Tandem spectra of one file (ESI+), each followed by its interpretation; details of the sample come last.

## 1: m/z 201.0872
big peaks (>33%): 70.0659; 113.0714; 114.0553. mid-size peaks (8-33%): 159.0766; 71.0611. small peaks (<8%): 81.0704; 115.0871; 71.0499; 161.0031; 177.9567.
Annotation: Ion formula C8H13N2O4+; adduct and structure open. Confidence 0.99. Retention 83 s.
Peak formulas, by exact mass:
- 159.0766: C6H11N2O3+ (loss of C2H2O)
- 115.0871: C5H11N2O+ (loss of C3H2O3)
- 114.0553: C5H8NO2+ (loss of C3H5NO2)
- 113.0714: C5H9N2O+ (loss of C3H4O3)
- 81.0704: C6H9+
- 71.0611: C3H7N2+
- 71.0499: C4H7O+
- 70.0659: C4H8N+

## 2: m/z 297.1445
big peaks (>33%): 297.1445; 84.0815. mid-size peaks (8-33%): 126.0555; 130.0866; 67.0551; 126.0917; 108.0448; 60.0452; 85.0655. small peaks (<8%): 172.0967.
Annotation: Ion formula C14H21N2O5+; adduct and structure open. Confidence 1.00. Retention 114 s.
Ranked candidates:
- CC(=O)NC(CCCC[n+]1ccc(CO)c(O)c1)C(=O)O as [M]+: 0.10
- CC(=O)NC(CCCC[n+]1cc(O)cc(CO)c1)C(=O)O as [M]+: 0.08
- CC(=O)NC(CCCC[n+]1cc([O-])ccc1CO)C(=O)O as [M]+: 0.07
- other: 0.75
Peak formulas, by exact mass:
- 297.1445: C14H21N2O5+ precursor
- 172.0967: C8H14NO3+
- 130.0866: C6H12NO2+
- 126.0917: C7H12NO+
- 126.0555: C6H8NO2+
- 108.0448: C6H6NO+
- 85.0655: C5H9O+
- 84.0815: C5H10N+
- 67.0551: C5H7+
- 60.0452: C2H6NO+

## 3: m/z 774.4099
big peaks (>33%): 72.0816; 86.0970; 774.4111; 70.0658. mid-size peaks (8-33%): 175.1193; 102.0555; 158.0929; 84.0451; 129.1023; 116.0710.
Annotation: Likely formula C31H55N11O12 ([M+H]+, ion C31H56N11O12+). Confidence 0.92. Retention 260 s.
Peak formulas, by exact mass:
- 774.4111: C31H56N11O12+ precursor
- 175.1193: C6H15N4O2+
- 158.0929: C6H12N3O2+
- 129.1023: C6H13N2O+
- 116.0710: C5H10NO2+
- 102.0555: C4H8NO2+
- 86.0970: C5H12N+
- 84.0451: C4H6NO+
- 72.0816: C4H10N+
- 70.0658: C4H8N+

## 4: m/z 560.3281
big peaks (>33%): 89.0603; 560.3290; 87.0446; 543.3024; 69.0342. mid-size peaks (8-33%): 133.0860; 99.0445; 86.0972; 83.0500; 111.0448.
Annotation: Tentative composition C24H50NO13+. Confidence 0.67. Retention 298 s.
Peak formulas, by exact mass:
- 560.3290: C24H50NO13+ precursor
- 543.3024: C24H47O13+ (loss of NH3)
- 133.0860: C6H13O3+
- 111.0448: C6H7O2+
- 99.0445: C5H7O2+
- 89.0603: C4H9O2+
- 87.0446: C4H7O2+
- 83.0500: C5H7O+
- 69.0342: C4H5O+

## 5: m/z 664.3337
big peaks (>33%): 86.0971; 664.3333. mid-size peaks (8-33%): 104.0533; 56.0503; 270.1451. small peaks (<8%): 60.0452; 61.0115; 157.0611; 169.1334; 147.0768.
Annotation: Ion formula C27H50N7O10S+; adduct and structure open. Confidence 0.94. Retention 307 s.
Peak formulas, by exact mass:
- 664.3333: C27H50N7O10S+ precursor
- 157.0611: C6H9N2O3+
- 104.0533: C4H10NS+
- 86.0971: C5H12N+
- 61.0115: C2H5S+
- 60.0452: C2H6NO+
- 56.0503: C3H6N+

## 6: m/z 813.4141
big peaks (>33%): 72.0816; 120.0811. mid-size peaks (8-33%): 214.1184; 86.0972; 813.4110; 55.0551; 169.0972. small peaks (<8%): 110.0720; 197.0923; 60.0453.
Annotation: Ion formula C39H57N8O11+; adduct and structure open. Confidence 0.93. Retention 323 s.
Peak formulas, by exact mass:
- 813.4110: C39H57N8O11+ precursor
- 214.1184: C7H14N6O2+•
- 197.0923: C9H13N2O3+
- 169.0972: C8H13N2O2+
- 120.0811: C8H10N+
- 110.0720: C5H8N3+
- 86.0972: C5H12N+
- 72.0816: C4H10N+
- 60.0453: C2H6NO+
- 55.0551: C4H7+

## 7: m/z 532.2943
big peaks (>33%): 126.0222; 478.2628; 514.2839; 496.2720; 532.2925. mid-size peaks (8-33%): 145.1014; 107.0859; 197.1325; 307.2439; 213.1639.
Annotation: Likely formula C26H45NO8S ([M+H]+, ion C26H46NO8S+). Confidence 0.98. Retention 346 s.
Ranked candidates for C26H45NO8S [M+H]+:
- CC(CC(O)C(=O)NCCS(=O)(=O)O)C1CCC2C3C(O)CC4CC(O)CCC4(C)C3CC(O)C12C: 0.23
- CC(CC(O)C(=O)NCCS(=O)(=O)O)C1CC(O)C2C3C(O)CC4CC(O)CCC4(C)C3CCC12C: 0.07
- other: 0.70
Peak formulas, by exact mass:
- 532.2925: C26H46NO8S+ precursor
- 514.2839: C26H44NO7S+ (loss of H2O)
- 478.2628: C26H40NO5S+ (loss of 3 H2O)
- 307.2439: C23H31+
- 213.1639: C16H21+
- 197.1325: C15H17+
- 145.1014: C11H13+
- 126.0222: C2H8NO3S+
- 107.0859: C8H11+

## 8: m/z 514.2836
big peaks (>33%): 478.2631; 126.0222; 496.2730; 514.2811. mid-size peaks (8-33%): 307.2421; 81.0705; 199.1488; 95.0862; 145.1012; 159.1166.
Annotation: Ion formula C26H44NO7S+; adduct and structure open. Confidence 1.00. Retention 347 s.
Peak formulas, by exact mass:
- 514.2811: C26H44NO7S+ precursor
- 496.2730: C26H42NO6S+ (loss of H2O)
- 478.2631: C26H40NO5S+ (loss of 2 H2O)
- 307.2421: C23H31+
- 199.1488: C15H19+
- 159.1166: C12H15+
- 145.1012: C11H13+
- 126.0222: C2H8NO3S+
- 95.0862: C7H11+
- 81.0705: C6H9+

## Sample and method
Source: Mus musculus domesticus
MS platform: Q Exactive
Material: serum
Data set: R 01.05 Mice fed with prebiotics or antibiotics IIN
